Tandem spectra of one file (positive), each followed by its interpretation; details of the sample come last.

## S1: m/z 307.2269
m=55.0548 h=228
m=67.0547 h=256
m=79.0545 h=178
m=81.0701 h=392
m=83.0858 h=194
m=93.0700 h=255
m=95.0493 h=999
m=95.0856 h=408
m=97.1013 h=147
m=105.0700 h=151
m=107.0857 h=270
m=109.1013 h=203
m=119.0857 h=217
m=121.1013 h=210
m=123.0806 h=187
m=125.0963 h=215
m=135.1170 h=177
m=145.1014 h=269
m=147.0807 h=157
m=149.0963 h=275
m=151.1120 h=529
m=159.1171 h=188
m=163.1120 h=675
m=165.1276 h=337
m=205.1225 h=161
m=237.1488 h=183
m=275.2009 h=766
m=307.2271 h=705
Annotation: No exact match. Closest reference: FA 18:3;O2 ([M+H-H2O]+ 293.2111), shifted by +14.0157 (+CH2). That gives C19H31O3+. Most simply one more CH2 (methylated form or homolog), position undetermined. The formula is firmer than the structure. Elutes at 5.8 min.
Peak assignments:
  307.2271: precursor
  275.2009: C18H27O2+
  237.1488: C14H21O3+
  205.1225: C13H17O2+
  165.1276: C11H17O+
  163.1120: C11H15O+
  159.1171: C12H15+
  151.1120: C10H15O+
  149.0963: C10H13O+
  147.0807: C10H11O+
  145.1014: C11H13+
  135.1170: C10H15+
  125.0963: C8H13O+
  123.0806: C8H11O+
  121.1013: C9H13+
  119.0857: C9H11+
  109.1013: C8H13+
  107.0857: C8H11+
  105.0700: C8H9+
  97.1013: C7H13+
  95.0856: C7H11+
  95.0493: C6H7O+
  93.0700: C7H9+
  83.0858: C6H11+
  81.0701: C6H9+
  79.0545: C6H7+
  67.0547: C5H7+
  55.0548: C4H7+

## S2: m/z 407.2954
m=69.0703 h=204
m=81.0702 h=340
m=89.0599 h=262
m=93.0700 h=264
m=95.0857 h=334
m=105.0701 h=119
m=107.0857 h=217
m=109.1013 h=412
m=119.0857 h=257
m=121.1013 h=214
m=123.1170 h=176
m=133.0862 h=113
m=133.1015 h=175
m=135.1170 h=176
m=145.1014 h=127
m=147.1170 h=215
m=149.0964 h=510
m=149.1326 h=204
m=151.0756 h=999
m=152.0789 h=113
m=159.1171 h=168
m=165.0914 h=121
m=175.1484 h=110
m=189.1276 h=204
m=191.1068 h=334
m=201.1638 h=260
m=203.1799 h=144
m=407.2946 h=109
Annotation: The ion is C28H39O2+. Confidence 0.99. Elutes at 5.8 min.
Peak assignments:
  407.2946: precursor
  203.1799: C15H23+
  201.1638: C15H21+
  191.1068: C12H15O2+
  189.1276: C13H17O+
  175.1484: C13H19+
  165.0914: C10H13O2+
  159.1171: C12H15+
  151.0756: C9H11O2+
  149.1326: C11H17+
  149.0964: C10H13O+
  147.1170: C11H15+
  145.1014: C11H13+
  135.1170: C10H15+
  133.1015: C10H13+
  123.1170: C9H15+
  121.1013: C9H13+
  119.0857: C9H11+
  109.1013: C8H13+
  107.0857: C8H11+
  105.0701: C8H9+
  95.0857: C7H11+
  93.0700: C7H9+
  81.0702: C6H9+
  69.0703: C5H9+

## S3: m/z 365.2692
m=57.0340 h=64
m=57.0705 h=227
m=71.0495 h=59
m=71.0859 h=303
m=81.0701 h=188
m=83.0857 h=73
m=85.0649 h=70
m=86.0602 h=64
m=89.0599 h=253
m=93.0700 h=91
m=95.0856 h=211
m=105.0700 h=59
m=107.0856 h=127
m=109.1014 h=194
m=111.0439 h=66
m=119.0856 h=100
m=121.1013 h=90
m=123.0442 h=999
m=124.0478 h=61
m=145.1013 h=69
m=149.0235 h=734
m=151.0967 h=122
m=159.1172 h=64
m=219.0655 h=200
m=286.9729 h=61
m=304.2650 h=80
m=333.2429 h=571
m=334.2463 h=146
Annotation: Ion C22H37O4+, likely [M+H]+ of C22H36O4; structure open. Confidence 0.97. Elutes at 5.9 min.
Peak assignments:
  333.2429: C21H33O3+
  159.1172: C12H15+
  151.0967: C6H15O4+
  149.0235: C8H5O3+
  145.1013: C11H13+
  123.0442: C7H7O2+
  121.1013: C9H13+
  119.0856: C9H11+
  111.0439: C6H7O2+
  109.1014: C8H13+
  107.0856: C8H11+
  105.0700: C8H9+
  95.0856: C7H11+
  93.0700: C7H9+
  85.0649: C5H9O+
  83.0857: C6H11+
  81.0701: C6H9+
  71.0859: C5H11+
  71.0495: C4H7O+
  57.0705: C4H9+
  57.0340: C3H5O+

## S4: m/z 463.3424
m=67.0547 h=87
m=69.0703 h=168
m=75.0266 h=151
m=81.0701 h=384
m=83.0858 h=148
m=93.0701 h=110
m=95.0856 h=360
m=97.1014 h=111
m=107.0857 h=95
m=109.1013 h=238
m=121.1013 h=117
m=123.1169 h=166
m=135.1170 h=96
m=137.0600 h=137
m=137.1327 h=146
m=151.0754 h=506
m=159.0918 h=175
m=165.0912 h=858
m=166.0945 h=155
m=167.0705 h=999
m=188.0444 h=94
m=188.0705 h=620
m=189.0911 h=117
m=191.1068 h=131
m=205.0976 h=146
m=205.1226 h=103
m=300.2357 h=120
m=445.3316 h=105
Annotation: The ion is C28H47O5+. Class: Prenol lipids. Confidence 0.99. Elutes at 5.9 min.
Peak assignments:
  445.3316: C28H45O4+
  205.1226: C13H17O2+
  191.1068: C12H15O2+
  189.0911: C12H13O2+
  167.0705: C9H11O3+
  165.0912: C10H13O2+
  151.0754: C9H11O2+
  137.1327: C10H17+
  137.0600: C8H9O2+
  135.1170: C10H15+
  123.1169: C9H15+
  121.1013: C9H13+
  109.1013: C8H13+
  107.0857: C8H11+
  97.1014: C7H13+
  95.0856: C7H11+
  93.0701: C7H9+
  83.0858: C6H11+
  81.0701: C6H9+
  69.0703: C5H9+
  67.0547: C5H7+

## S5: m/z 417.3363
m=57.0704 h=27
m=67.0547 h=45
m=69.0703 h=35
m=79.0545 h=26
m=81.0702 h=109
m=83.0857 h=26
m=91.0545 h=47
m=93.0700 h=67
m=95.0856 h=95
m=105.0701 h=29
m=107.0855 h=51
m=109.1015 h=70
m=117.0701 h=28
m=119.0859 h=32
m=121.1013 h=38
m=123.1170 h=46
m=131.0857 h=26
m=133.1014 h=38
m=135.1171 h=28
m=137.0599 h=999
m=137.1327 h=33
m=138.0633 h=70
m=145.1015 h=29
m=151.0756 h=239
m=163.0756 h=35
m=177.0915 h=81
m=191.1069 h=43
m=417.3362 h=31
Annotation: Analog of Vitamin D3 (C=C1CCC(O)CC1=CC=C1CCCC2(C)C1CCC2C(C)CCCC(C)C); mass difference +31.9898, +O2. So [M+H]+ of C27H44O3. Treat the relationship as a lead only. Elutes at 6.0 min.
Peak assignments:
  417.3362: precursor
  191.1069: C12H15O2+
  177.0915: C11H13O2+
  163.0756: C10H11O2+
  151.0756: C9H11O2+
  145.1015: C11H13+
  137.0599: C8H9O2+
  135.1171: C10H15+
  133.1014: C10H13+
  131.0857: C10H11+
  123.1170: C9H15+
  121.1013: C9H13+
  119.0859: C9H11+
  117.0701: C9H9+
  109.1015: C8H13+
  107.0855: C8H11+
  105.0701: C8H9+
  95.0856: C7H11+
  93.0700: C7H9+
  91.0545: C7H7+
  83.0857: C6H11+
  81.0702: C6H9+
  79.0545: C6H7+
  69.0703: C5H9+
  67.0547: C5H7+
  57.0704: C4H9+

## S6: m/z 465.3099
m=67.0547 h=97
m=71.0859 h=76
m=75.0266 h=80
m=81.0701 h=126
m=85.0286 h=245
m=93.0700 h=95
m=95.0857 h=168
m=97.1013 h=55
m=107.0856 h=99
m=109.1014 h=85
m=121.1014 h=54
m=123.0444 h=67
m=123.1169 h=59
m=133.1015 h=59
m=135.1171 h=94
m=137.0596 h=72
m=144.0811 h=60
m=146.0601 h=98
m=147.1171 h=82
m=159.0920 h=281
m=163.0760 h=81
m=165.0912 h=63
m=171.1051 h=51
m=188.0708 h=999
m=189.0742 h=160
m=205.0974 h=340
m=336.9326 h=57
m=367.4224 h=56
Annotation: Ion C29H41N2O3+; neutral C29H40N2O3, RDBE 11; structure open. Elutes at 6.0 min.
Peak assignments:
  205.0974: C11H13N2O2+
  188.0708: C11H10NO2+
  165.0912: C10H13O2+
  163.0760: C10H11O2+
  159.0920: C10H11N2+
  147.1171: C11H15+
  146.0601: C9H8NO+
  144.0811: C10H10N+
  137.0596: C8H9O2+
  135.1171: C10H15+
  133.1015: C10H13+
  123.1169: C9H15+
  123.0444: C7H7O2+
  121.1014: C9H13+
  109.1014: C8H13+
  107.0856: C8H11+
  97.1013: C7H13+
  95.0857: C7H11+
  93.0700: C7H9+
  85.0286: C4H5O2+
  81.0701: C6H9+
  71.0859: C5H11+
  67.0547: C5H7+

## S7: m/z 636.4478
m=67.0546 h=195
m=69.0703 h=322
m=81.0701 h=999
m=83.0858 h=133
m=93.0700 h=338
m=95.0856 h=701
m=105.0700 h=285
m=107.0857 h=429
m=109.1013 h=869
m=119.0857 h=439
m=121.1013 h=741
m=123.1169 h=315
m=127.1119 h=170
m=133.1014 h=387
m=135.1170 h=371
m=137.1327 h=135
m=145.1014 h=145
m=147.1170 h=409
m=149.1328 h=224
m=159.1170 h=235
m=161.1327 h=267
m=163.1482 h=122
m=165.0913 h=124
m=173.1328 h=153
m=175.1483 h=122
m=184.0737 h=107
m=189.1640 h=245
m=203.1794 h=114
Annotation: Ion C36H62NO8+, likely [M+NH4]+ of C36H58O8; structure open. Confidence 0.87. Elutes at 6.0 min.
Peak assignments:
  203.1794: C15H23+
  189.1640: C14H21+
  184.0737: C9H12O4+•
  175.1483: C13H19+
  173.1328: C13H17+
  165.0913: C10H13O2+
  163.1482: C12H19+
  161.1327: C12H17+
  159.1170: C12H15+
  149.1328: C11H17+
  147.1170: C11H15+
  145.1014: C11H13+
  137.1327: C10H17+
  135.1170: C10H15+
  133.1014: C10H13+
  127.1119: C8H15O+
  123.1169: C9H15+
  121.1013: C9H13+
  119.0857: C9H11+
  109.1013: C8H13+
  107.0857: C8H11+
  105.0700: C8H9+
  95.0856: C7H11+
  93.0700: C7H9+
  83.0858: C6H11+
  81.0701: C6H9+
  69.0703: C5H9+
  67.0546: C5H7+

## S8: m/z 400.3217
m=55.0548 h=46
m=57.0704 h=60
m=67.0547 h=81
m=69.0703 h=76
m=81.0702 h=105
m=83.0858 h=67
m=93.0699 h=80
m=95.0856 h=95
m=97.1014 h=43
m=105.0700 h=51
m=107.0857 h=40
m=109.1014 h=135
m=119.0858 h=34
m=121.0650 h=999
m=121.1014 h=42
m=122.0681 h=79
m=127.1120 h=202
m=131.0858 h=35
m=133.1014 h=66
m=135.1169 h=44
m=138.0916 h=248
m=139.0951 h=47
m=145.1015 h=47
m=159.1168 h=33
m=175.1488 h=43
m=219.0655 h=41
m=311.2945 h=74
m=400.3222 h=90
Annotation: The ion is C26H42NO2+. Confidence 0.99. Elutes at 6.3 min.
Peak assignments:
  400.3222: precursor
  311.2945: C20H39O2+
  175.1488: C13H19+
  145.1015: C11H13+
  138.0916: C8H12NO+
  135.1169: C10H15+
  133.1014: C10H13+
  127.1120: C8H15O+
  121.1014: C9H13+
  121.0650: C8H9O+
  109.1014: C8H13+
  105.0700: C8H9+
  97.1014: C7H13+
  95.0856: C7H11+
  93.0699: C7H9+
  83.0858: C6H11+
  81.0702: C6H9+
  69.0703: C5H9+
  67.0547: C5H7+
  57.0704: C4H9+
  55.0548: C4H7+

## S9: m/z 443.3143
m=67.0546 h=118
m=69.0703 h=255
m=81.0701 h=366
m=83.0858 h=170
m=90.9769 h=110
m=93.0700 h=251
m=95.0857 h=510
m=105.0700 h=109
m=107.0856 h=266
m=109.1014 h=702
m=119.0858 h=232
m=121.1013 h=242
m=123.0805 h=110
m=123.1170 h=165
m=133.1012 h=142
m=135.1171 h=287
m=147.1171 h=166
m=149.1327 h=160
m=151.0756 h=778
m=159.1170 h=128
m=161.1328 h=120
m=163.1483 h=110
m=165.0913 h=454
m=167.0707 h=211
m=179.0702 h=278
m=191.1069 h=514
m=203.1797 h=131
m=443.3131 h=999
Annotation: Unknown. Elutes at 6.3 min.

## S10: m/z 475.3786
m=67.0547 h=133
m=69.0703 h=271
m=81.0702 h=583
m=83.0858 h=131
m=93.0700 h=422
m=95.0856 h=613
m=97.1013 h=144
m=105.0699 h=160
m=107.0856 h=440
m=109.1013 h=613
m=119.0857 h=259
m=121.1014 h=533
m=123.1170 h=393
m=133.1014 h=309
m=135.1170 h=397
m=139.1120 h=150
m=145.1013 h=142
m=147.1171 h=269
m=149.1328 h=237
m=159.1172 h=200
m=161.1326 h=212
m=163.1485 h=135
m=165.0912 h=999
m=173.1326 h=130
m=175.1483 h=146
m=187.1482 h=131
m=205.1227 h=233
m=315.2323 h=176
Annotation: Level 3: related to the [M+H-H2O]+ ion of Protopanaxadiol, CC(C)=CCCC(C)(O)C1CCC2(C)C1C(O)CC1C3(C)CCC(O)C(C)(C)C3CCC12C, with +O2 (+31.9898 Da). Ion formula C30H51O4+. Reads as two more oxygens. The scaffold is a hypothesis. Elutes at 6.4 min.
Peak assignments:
  205.1227: C13H17O2+
  187.1482: C14H19+
  175.1483: C13H19+
  173.1326: C13H17+
  165.0912: C10H13O2+
  163.1485: C12H19+
  161.1326: C12H17+
  159.1172: C12H15+
  149.1328: C11H17+
  147.1171: C11H15+
  145.1013: C11H13+
  135.1170: C10H15+
  133.1014: C10H13+
  123.1170: C9H15+
  121.1014: C9H13+
  119.0857: C9H11+
  109.1013: C8H13+
  107.0856: C8H11+
  105.0699: C8H9+
  97.1013: C7H13+
  95.0856: C7H11+
  93.0700: C7H9+
  83.0858: C6H11+
  81.0702: C6H9+
  69.0703: C5H9+
  67.0547: C5H7+

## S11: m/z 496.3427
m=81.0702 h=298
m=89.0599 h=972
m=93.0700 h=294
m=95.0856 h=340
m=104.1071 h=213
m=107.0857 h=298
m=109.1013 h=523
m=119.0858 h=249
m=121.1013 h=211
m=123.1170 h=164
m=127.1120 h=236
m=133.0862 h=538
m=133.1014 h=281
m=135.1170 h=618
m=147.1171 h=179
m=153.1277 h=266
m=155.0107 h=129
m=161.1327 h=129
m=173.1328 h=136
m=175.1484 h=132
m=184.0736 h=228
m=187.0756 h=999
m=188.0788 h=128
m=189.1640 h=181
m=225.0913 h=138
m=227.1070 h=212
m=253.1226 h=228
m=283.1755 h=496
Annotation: The ion is C31H46NO4+. Class: Prenol lipids. Confidence 0.92. Elutes at 6.5 min.
Peak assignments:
  253.1226: C17H17O2+
  227.1070: C15H15O2+
  225.0913: C15H13O2+
  189.1640: C14H21+
  187.0756: C12H11O2+
  184.0736: C9H12O4+•
  175.1484: C13H19+
  173.1328: C13H17+
  161.1327: C12H17+
  153.1277: C10H17O+
  147.1171: C11H15+
  135.1170: C10H15+
  133.1014: C10H13+
  127.1120: C8H15O+
  123.1170: C9H15+
  121.1013: C9H13+
  119.0858: C9H11+
  109.1013: C8H13+
  107.0857: C8H11+
  95.0856: C7H11+
  93.0700: C7H9+
  81.0702: C6H9+

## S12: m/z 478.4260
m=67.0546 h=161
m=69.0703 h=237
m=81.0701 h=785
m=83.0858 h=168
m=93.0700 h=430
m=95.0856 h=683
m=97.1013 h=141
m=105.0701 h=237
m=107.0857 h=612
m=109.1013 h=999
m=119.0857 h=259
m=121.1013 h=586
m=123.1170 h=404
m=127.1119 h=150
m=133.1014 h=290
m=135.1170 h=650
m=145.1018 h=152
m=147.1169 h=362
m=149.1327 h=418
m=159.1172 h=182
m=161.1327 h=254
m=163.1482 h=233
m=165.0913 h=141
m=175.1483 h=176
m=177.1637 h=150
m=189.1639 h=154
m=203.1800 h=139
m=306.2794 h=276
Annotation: The ion is C30H56NO3+. Class: Prenol lipids. Confidence 1.00. Elutes at 6.5 min.
Peak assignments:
  306.2794: C20H36NO+
  203.1800: C15H23+
  189.1639: C14H21+
  177.1637: C13H21+
  175.1483: C13H19+
  165.0913: C10H13O2+
  163.1482: C12H19+
  161.1327: C12H17+
  159.1172: C12H15+
  149.1327: C11H17+
  147.1169: C11H15+
  145.1018: C11H13+
  135.1170: C10H15+
  133.1014: C10H13+
  127.1119: C8H15O+
  123.1170: C9H15+
  121.1013: C9H13+
  119.0857: C9H11+
  109.1013: C8H13+
  107.0857: C8H11+
  105.0701: C8H9+
  97.1013: C7H13+
  95.0856: C7H11+
  93.0700: C7H9+
  83.0858: C6H11+
  81.0701: C6H9+
  69.0703: C5H9+
  67.0546: C5H7+

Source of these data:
Organism: Mus musculus
Acquired on: Q Exactive
Preparation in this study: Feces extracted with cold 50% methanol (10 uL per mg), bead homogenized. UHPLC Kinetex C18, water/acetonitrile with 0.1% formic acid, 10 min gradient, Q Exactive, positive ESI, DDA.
Method: C18 positive mode DDA Q Exactive
Material: feces
Study: Maternal Infant Mouse Antibiotics
Repository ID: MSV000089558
